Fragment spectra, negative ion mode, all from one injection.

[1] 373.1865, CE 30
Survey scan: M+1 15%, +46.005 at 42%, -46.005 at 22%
> 20 %: 373.1887 [C18H29O8- precursor] 87.0090 [C3H3O3-] 59.0137 [C2H3O2-]
5–20 %: 230.2452
Ion formula C18H29O8-; adduct and structure open. Retention time: 15.7 min.

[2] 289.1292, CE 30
> 20 %: 59.0138 [C2H3O2-]
5–20 %: 289.1301 [C13H21O7- precursor] 186.9638 97.0658 [C6H9O- (C7H12O6 lost)] 60.0172
Ion formula C13H21O7-; adduct and structure open. Retention time: 15.7 min.

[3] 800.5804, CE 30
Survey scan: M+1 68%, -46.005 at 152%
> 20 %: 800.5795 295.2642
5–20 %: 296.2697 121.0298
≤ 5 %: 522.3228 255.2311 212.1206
Unknown. Retention time: 15.7 min.

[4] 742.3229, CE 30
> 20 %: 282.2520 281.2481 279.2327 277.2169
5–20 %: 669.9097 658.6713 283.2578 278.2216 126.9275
Unknown. Retention time: 15.8 min.

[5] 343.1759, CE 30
> 20 %: 253.8224 251.7152 97.0666 [C6H9O-] 87.0090 [C3H3O3-] 59.0139 [C2H3O2-]
Ion formula C17H27O7-; adduct and structure open. Retention time: 15.8 min.

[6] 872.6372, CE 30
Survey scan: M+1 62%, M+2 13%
> 20 %: 798.6072 295.2642 [C19H35O2-]
5–20 %: 311.2955 [C20H39O2-] 296.2696 281.2489 [C18H33O2-] 279.2329 [C18H31O2-]
≤ 5 %: 799.6097 309.2792 295.3073
Likely formula C46H88NO8P ([M+CH3COO]-, ion C48H91NO10P-). Likely class: Glycerophospholipids. Retention time: 15.8 min.

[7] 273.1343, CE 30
> 20 %: 273.1348 [C13H21O6- precursor] 213.0773 [C10H13O5- (C3H8O lost)] 169.0872 [C9H13O3- (C4H8O3 lost)] 147.0771 146.8922 99.0441 87.0086 [C3H3O3- (C10H18O3 lost)] 59.0138 [C2H3O2-]
Ion formula C13H21O6-; adduct and structure open. Retention time: 15.8 min.

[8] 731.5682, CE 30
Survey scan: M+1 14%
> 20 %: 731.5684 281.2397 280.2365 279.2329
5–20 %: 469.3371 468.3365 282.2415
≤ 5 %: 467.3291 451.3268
Unknown. Retention time: 15.8 min.

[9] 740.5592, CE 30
> 20 %: 281.2488 [C18H33O2-]
5–20 %: 740.5616 [C42H79NO7P- precursor] 476.3133 [C24H47NO6P-] 277.2170 [C18H29O2-]
≤ 5 %: 458.3044 [C24H45NO5P-] 282.2532
Ion formula probably C42H79NO7P-. Retention time: 15.8 min.

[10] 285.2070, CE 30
> 20 %: 285.2087 [C16H29O4- precursor] 267.1999 59.0138 [C2H3O2-]
Ion formula C16H29O4-; adduct and structure open. Retention time: 15.8 min.

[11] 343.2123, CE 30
> 20 %: 276.3316 131.1736 97.0662 [C6H9O-] 59.0139 [C2H3O2-]
Ion formula C18H31O6-; adduct and structure open. Retention time: 15.8 min.

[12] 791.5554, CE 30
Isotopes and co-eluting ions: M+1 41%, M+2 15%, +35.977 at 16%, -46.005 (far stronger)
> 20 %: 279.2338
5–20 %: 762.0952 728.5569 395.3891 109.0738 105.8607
Unassigned. Retention time: 15.8 min.

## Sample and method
Species: Caenorhabditis elegans
Instrument: Thermo Orbitrap ID-X Tribrid
Medium: NGM plates with OP50, 51 mM NaCl
Time: day 1 adult
Material: whole worms (day 1 adults)
Genotype: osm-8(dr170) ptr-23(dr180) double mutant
Method: negative mode lipidomics, C18
Run details: sample source: C.Elegans tissue
Study: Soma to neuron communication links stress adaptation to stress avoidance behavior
